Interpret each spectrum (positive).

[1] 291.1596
291.1594:100[C17H23O4+ precursor] 273.1495:38[C17H21O3+ (H2O lost)] 273.1135:29 245.1538:29[C16H21O2+ (CH2O2 lost)] 231.1377:29[C15H19O2+ (C2H4O2 lost)] 231.1016:26[C14H15O3+ (C3H8O lost)] 218.1172:20 227.1431:19[C16H19O+ (CH2O2 + H2O lost)] 171.1170:18[C13H15+ (C4H8O4 lost)] 157.1010:18[C12H13+ (C5H10O4 lost)] 217.1220:18[C14H17O2+ (C3H6O2 lost)] 145.1014:17[C11H13+ (C6H10O4 lost)] 213.0912:17[C14H13O2+ (C3H10O2 lost)] 161.0963:17[C11H13O+ (C6H10O3 lost)]
Annotation?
Composition C17H23O4+; not identified further. tR 4.3 min.

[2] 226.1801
226.1801:100[C13H24NO2+ precursor] 180.1747:88[C12H22N+ (CH2O2 lost)] 163.1482:37[C12H19+ (CH5NO2 lost)] 81.0705:33[C6H9+ (C7H15NO2 lost)] 83.0861:28[C6H11+ (C7H13NO2 lost)] 95.0860:28[C7H11+ (C6H13NO2 lost)] 107.0860:27[C8H11+ (C5H13NO2 lost)] 121.1014:22[C9H13+ (C4H11NO2 lost)] 208.1698:21[C13H22NO+ (H2O lost)] 97.1016:17[C7H13+ (C6H11NO2 lost)] 93.0705:17[C7H9+ (C6H15NO2 lost)] 181.1586:15[C12H21O+ (CH3NO lost)] 173.1325:14[C13H17+ (2 H2O + NH3 lost)] 161.9696:13
Identity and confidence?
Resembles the [M+H-H2O]+ spectrum of Brassylic acid (O=C(O)CCCCCCCCCCCC(=O)O, m/z 227.1642); the precursor differs by +HN -O. 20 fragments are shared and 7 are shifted. Ion formula C13H24NO2+. The formula is firmer than the structure. tR 4.4 min.

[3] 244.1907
226.1802:100[C13H24NO2+ (H2O lost)] 180.1747:34[C12H22N+ (CH2O2 + H2O lost)] 163.1481:17[C12H19+ (CH7NO3 lost)] 208.1697:13[C13H22NO+ (2 H2O lost)] 81.0705:10[C6H9+ (C7H17NO3 lost)] 95.0860:8[C7H11+ (C6H15NO3 lost)] 107.0860:8[C8H11+ (C5H15NO3 lost)] 121.1015:7[C9H13+ (C4H13NO3 lost)] 83.0861:7[C6H11+ (C7H15NO3 lost)] 181.1586:6[C12H21O+ (CH5NO2 lost)] 97.1017:5[C7H13+ (C6H13NO3 lost)] 93.0703:5[C7H9+ (C6H17NO3 lost)] 198.1855:4[C12H24NO+ (CH2O2 lost)] 173.1324:4[C13H17+ (H9NO3 lost)]
Identity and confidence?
Likely formula C13H25NO3 ([M+H]+, ion C13H26NO3+). Class: Fatty Acyls. tR 4.4 min.
Candidates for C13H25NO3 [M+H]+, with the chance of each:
- 13-amino-13-oxotridecanoic acid, NC(=O)CCCCCCCCCCCC(=O)O (in silico), p=21%
- not listed, p=79%

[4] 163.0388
163.0390:100[C9H7O3+ precursor] 133.0285:19[C8H5O2+ (CH2O lost)] 135.0442:15[C8H7O2+ (CO lost)] 105.0339:8[C7H5O+ (C2H2O2 lost)] 95.0497:5 107.0859:3 79.0548:3[C6H7+ (C3O3 lost)] 145.0646:1 135.0803:1 145.1011:1 77.0391:1[C6H5+ (C3H2O3 lost)] 117.0702:1 121.1018:1 93.0704:1
Annotation?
Composition C9H7O3+; not identified further. tR 4.4 min.

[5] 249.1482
249.1489:100[C15H21O3+ precursor] 231.1380:73[C15H19O2+ (H2O lost)] 203.1433:45[C14H19O+ (CH2O2 lost)] 189.1274:38[C13H17O+ (C2H4O2 lost)] 161.0961:29[C11H13O+ (C4H8O2 lost)] 133.1013:27[C10H13+ (C5H8O3 lost)] 189.0912:21[C12H13O2+ (C3H8O lost)] 191.1069:21[C12H15O2+ (C3H6O lost)] 145.1013:21[C11H13+ (C4H8O3 lost)] 185.1328:18[C14H17+ (CH2O2 + H2O lost)] 231.1030:18 105.0703:17[C8H9+ (C7H12O3 lost)] 119.0858:17[C9H11+ (C6H10O3 lost)] 147.0804:17[C10H11O+ (C5H10O2 lost)]
Annotation?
Composition C15H21O3+; not identified further. Class: Prenol lipids. tR 4.4 min.

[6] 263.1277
263.1278:100[C15H19O4+ precursor] 203.1068:65[C13H15O2+ (C2H4O2 lost)] 217.1225:64[C14H17O2+ (CH2O2 lost)] 245.1171:63[C15H17O3+ (H2O lost)] 245.1539:40 175.1116:37[C12H15O+ (C3H4O3 lost)] 203.1436:36 189.0913:33[C12H13O2+ (C3H6O2 lost)] 189.1277:31[C13H17O+ (C2H2O3 lost)] 161.0960:31[C11H13O+ (C4H6O3 lost)] 119.0858:30[C9H11+ (C6H8O4 lost)] 245.0809:30 199.1115:29[C14H15O+ (CH2O2 + H2O lost)] 133.1015:28[C10H13+ (C5H6O4 lost)]
What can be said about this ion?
Composition C15H19O4+; not identified further. tR 4.4 min.

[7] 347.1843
347.1850:100[C20H27O5+ precursor] 329.1753:86[C20H25O4+ (H2O lost)] 283.1696:40[C19H23O2+ (CH2O2 + H2O lost)] 301.1806:34[C19H25O3+ (CH2O2 lost)] 311.1644:30[C20H23O3+ (2 H2O lost)] 329.1389:29 119.0859:28[C9H11+] 269.1544:24[C18H21O2+ (C2H6O3 lost)] 301.1439:24[C18H21O4+ (C2H6O lost)] 135.0806:23[C9H11O+] 287.1650:23[C18H23O3+ (C2H4O2 lost)] 241.1228:22[C16H17O2+ (C4H10O3 lost)] 133.1011:21[C10H13+] 199.1112:21
Identity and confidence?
Composition C20H27O5+; not identified further. tR 4.5 min.

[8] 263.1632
263.1640:100[C16H23O3+ precursor] 161.0961:15[C11H13O+ (C5H10O2 lost)] 245.1172:14 245.1538:13[C16H21O2+ (H2O lost)] 147.0805:13[C10H11O+ (C6H12O2 lost)] 203.1430:13[C14H19O+ (C2H4O2 lost)] 189.0912:12[C12H13O2+ (C4H10O lost)] 119.0859:11[C9H11+ (C7H12O3 lost)] 203.1070:10[C13H15O2+ (C3H8O lost)] 217.1222:10[C14H17O2+ (C2H6O lost)] 133.1013:9[C10H13+ (C6H10O3 lost)] 175.1115:9[C12H15O+ (C4H8O2 lost)] 207.1013:8[C12H15O3+ (C4H8 lost)] 185.1325:8[C14H17+ (C2H6O3 lost)]
What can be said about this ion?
Composition C16H23O3+; not identified further. tR 4.5 min.

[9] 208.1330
208.1332:100[C12H18NO2+ precursor] 135.0442:94[C8H7O2+ (C4H11N lost)] 84.9603:69 125.9865:14 143.9969:12 100.0762:11[C5H10NO+ (C7H8O lost)] 102.9708:7
Annotation?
Composition C12H18NO2+; not identified further. Class: Benzene and substituted derivatives. tR 4.5 min.

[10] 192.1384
192.1383:100[C12H18NO+ precursor] 119.0494:87[C8H7O+ from *C(=O)c1cccc(C)c1] 100.0761:16[C5H10NO+ from *C(=O)N(CC)CC] 91.0547:5[C7H7+ from *c1cccc(C)c1]
Annotation?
C12H17NO, seen as [M+H]+; assigned to DEET, CCN(CC)C(=O)c1cccc(C)c1. Class: Benzene and substituted derivatives. tR 4.5 min.
Candidates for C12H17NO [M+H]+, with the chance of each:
- DEET, CCN(CC)C(=O)c1cccc(C)c1, p=94%
- not listed, p=6%

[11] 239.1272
105.0339:100[C7H5O+ (C6H14O3 lost)] 163.0754:96[C10H11O2+ (C3H8O2 lost)] 95.0497:14[C6H7O+ (C7H12O3 lost)] 113.0600:13[C6H9O2+ (C7H10O2 lost)] 121.1013:9[C9H13+ (C4H6O4 lost)] 91.0547:7[C7H7+ (C6H12O4 lost)] 119.0858:7[C9H11+ (C4H8O4 lost)] 221.1534:7 85.0654:7[C5H9O+ (C8H10O3 lost)] 107.0860:6[C8H11+ (C5H8O4 lost)] 179.1068:6[C11H15O2+ (C2H4O2 lost)] 133.1013:5[C10H13+ (C3H6O4 lost)] 161.0962:5[C11H13O+ (C2H6O3 lost)] 239.1257:5[C13H19O4+ precursor]
Identity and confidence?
Likely formula C13H18O4 ([M+H]+, ion C13H19O4+). Class: Benzene and substituted derivatives. tR 4.5 min.

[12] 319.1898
319.1904:100[C19H27O4+ precursor] 301.1801:57[C19H25O3+ (H2O lost)] 301.1440:47 273.1830:37 273.1512:36 213.1272:34[C15H17O+ (C4H10O3 lost)] 171.1170:32[C13H15+ (C6H12O4 lost)] 107.0860:31[C8H11+] 259.1332:31[C16H19O3+ (C3H8O lost)] 133.1013:30[C10H13+ (C9H14O4 lost)] 255.1368:27 241.1226:27[C16H17O2+ (C3H10O2 lost)] 199.1120:26[C14H15O+ (C5H12O3 lost)] 185.1330:25[C14H17+ (C5H10O4 lost)]
Which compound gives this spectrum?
Composition C19H27O4+; not identified further. tR 4.6 min.

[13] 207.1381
177.1275:100[C12H17O+ (CH2O lost)] 207.1381:69[C13H19O2+ precursor] 119.0858:34[C9H11+ (C4H8O2 lost)] 105.0704:21[C8H9+ (C5H10O2 lost)] 147.1169:20[C11H15+ (C2H4O2 lost)] 133.1014:17[C10H13+ (C3H6O2 lost)] 189.1274:17[C13H17O+ (H2O lost)] 161.1329:17[C12H17+ (CH2O2 lost)] 157.1012:12[C12H13+ (CH6O2 lost)] 189.0911:11 175.1120:11[C12H15O+ (CH4O lost)] 107.0859:11[C8H11+ (C5H8O2 lost)] 147.0807:10[C10H11O+ (C3H8O lost)] 151.0755:9[C9H11O2+ (C4H8 lost)]
Best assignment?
Composition C13H19O2+; not identified further. tR 4.6 min.

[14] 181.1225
107.0859:100[C8H11+ (C3H6O2 lost)] 121.1014:87[C9H13+ (C2H4O2 lost)] 149.0961:44[C10H13O+ (CH4O lost)] 105.0703:23[C8H9+ (C3H8O2 lost)] 93.0704:22[C7H9+ (C4H8O2 lost)] 79.0548:16[C6H7+ (C5H10O2 lost)] 181.1223:13[C11H17O2+ precursor] 131.0857:6[C10H11+ (CH6O2 lost)] 149.0598:6 116.9721:5 91.0547:5[C7H7+ (C4H10O2 lost)] 121.0652:5[C8H9O+ (C3H8O lost)] 163.1117:4
Identity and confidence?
Composition C11H17O2+; not identified further. tR 4.6 min.

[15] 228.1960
95.0860:100[C7H11+ (C6H15NO2 lost)] 175.1482:64[C13H19+ (2 H2O + NH3 lost)] 109.1016:60[C8H13+ (C5H13NO2 lost)] 81.0705:39[C6H9+ (C7H17NO2 lost)] 83.0861:34[C6H11+ (C7H15NO2 lost)] 97.1017:24[C7H13+ (C6H13NO2 lost)] 193.1588:23[C13H21O+ (H2O + NH3 lost)] 133.1013:23[C10H13+ (C3H13NO2 lost)] 119.0858:16[C9H11+ (C4H15NO2 lost)] 93.0704:15[C7H9+ (C6H17NO2 lost)] 147.1169:13[C11H15+ (C2H11NO2 lost)] 151.1482:11[C11H19+ (C2H7NO2 lost)] 228.1959:11[C13H26NO2+ precursor] 97.0653:9[C6H9O+ (C7H17NO lost)]
Which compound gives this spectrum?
Composition C13H26NO2+; not identified further. Class: Fatty Acyls. tR 4.7 min.

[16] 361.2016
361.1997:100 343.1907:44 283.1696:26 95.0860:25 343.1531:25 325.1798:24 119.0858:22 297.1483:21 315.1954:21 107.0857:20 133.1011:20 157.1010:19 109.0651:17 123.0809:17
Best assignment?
Not annotated. tR 4.7 min.

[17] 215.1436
215.1436:100[C15H19O+ precursor] 197.1326:18[C15H17+ (H2O lost)] 173.0962:15[C12H13O+ (C3H6 lost)] 173.1325:13[C13H17+ (C2H2O lost)] 145.1012:10[C11H13+ (C4H6O lost)] 182.1090:9[C14H14+•] 81.0704:8[C6H9+ (C9H10O lost)] 169.1013:7[C13H13+ (C2H6O lost)] 109.1017:7[C8H13+ (C7H6O lost)] 157.1011:6[C12H13+ (C3H6O lost)] 187.1482:6[C14H19+ (CO lost)] 171.1166:6[C13H15+ (C2H4O lost)] 131.0854:6[C10H11+ (C5H8O lost)] 95.0862:5[C7H11+ (C8H8O lost)]
Best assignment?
Composition C15H19O+; not identified further. Class: Prenol lipids. tR 4.7 min.

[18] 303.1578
303.1588:100[C18H23O4+ precursor] 285.1493:34[C18H21O3+ (H2O lost)] 285.1855:33 243.1381:31[C16H19O2+ (C2H4O2 lost)] 257.1541:29[C17H21O2+ (CH2O2 lost)] 289.1068:23 243.1029:19[C15H15O3+ (C3H8O lost)] 145.1010:19[C11H13+ (C7H10O4 lost)] 107.0858:18[C8H11+ (C10H12O4 lost)] 215.1074:18[C14H15O2+ (C4H8O2 lost)] 157.1007:17[C12H13+ (C6H10O4 lost)] 197.1334:16[C15H17+ (C3H6O4 lost)] 229.1215:16 160.0757:16
Identity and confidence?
Composition C18H23O4+; not identified further. tR 4.7 min.

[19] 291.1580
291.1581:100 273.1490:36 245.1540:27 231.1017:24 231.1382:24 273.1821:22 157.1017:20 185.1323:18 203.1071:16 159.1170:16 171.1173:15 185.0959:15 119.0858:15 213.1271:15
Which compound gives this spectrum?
Unassigned. tR 4.7 min.

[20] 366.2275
331.1909:100[C20H27O4+ (H2O + NH3 lost)] 349.2012:69[C20H29O5+ (NH3 lost)] 313.1799:38[C20H25O3+ (2 H2O + NH3 lost)] 285.1848:37[C19H25O2+ (CH7NO3 lost)] 303.1957:30[C19H27O3+ (CH5NO2 lost)] 331.1534:29 349.1644:26 133.1016:21[C10H13+] 95.0860:21[C7H11+] 123.1172:20[C9H15+] 303.1591:20[C18H23O4+ (C2H9NO lost)] 107.0856:19[C8H11+] 271.1340:19[C17H19O3+ (C3H13NO2 lost)] 285.1494:19[C18H21O3+ (C2H11NO2 lost)]
Which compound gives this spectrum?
Likely formula C20H28O5 ([M+NH4]+, ion C20H32NO5+). tR 4.7 min.

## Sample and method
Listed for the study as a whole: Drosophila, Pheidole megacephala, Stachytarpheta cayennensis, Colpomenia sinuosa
Acquired on: Q Exactive
This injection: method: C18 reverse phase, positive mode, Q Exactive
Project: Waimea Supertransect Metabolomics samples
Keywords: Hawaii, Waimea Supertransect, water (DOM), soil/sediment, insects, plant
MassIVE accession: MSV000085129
